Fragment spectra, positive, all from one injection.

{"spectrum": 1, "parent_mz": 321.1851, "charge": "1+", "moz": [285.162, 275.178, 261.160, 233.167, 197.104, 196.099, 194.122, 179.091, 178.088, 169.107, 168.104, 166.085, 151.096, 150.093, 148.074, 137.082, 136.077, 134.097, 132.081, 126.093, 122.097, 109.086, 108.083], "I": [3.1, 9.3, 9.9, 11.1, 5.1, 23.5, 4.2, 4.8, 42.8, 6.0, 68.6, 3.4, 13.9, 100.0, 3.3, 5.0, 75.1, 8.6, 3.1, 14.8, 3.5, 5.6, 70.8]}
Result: Ion C17H25N2O4+, likely [M+H]+ of C17H24N2O4; structure open. (p = 0.91). Eluted at 5.1 min.
Peak formulas, by exact mass: 126.093 = C7H12NO+; 134.097 = C9H12N+; 136.077 = C8H10NO+; 150.093 = C9H12NO+; 168.104 = C9H14NO2+; 178.088 = C10H12NO2+; 233.167 = C14H21N2O+ loss of C3H4O3; 261.160 = C15H21N2O2+ loss of C2H4O2; 275.178 = C16H23N2O2+ loss of CH2O2

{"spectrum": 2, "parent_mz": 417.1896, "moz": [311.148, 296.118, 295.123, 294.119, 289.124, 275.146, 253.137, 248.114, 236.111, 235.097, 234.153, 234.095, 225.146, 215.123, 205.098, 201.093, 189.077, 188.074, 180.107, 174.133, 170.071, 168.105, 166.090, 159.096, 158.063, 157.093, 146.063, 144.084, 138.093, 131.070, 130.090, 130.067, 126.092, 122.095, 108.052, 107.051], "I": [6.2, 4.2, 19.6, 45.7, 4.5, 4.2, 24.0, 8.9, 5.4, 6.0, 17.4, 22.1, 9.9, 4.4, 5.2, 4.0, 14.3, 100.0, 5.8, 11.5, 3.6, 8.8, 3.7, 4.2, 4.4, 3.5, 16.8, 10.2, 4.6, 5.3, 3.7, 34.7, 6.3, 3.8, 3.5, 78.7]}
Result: No confident match or formula. Eluted at 5.0 min.

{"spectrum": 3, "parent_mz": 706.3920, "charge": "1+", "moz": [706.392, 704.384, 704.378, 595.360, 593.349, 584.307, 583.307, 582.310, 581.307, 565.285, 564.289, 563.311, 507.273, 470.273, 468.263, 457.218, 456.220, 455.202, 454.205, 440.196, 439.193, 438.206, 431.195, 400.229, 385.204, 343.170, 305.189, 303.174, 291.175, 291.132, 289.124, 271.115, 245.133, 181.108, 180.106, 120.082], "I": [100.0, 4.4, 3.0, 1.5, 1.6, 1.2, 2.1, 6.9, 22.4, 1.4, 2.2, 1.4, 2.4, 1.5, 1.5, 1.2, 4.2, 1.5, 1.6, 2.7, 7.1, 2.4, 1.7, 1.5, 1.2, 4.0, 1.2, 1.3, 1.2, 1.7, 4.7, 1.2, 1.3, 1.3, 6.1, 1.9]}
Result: Formula only (level 4): C43H49F2N5O2, [M+H]+. Eluted at 5.8 min.
Peak formulas, by exact mass: 180.106 = C5H12F2N5+; 271.115 = C17H16FO2+; 343.170 = C24H23O2+; 438.206 = C30H26F2N+; 595.360 = C38H45F2N4+; 706.392 = C43H50F2N5O2+ precursor

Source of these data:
The study covers: Homo sapiens, Rattus norvegicus
MS platform: maXis
Preparation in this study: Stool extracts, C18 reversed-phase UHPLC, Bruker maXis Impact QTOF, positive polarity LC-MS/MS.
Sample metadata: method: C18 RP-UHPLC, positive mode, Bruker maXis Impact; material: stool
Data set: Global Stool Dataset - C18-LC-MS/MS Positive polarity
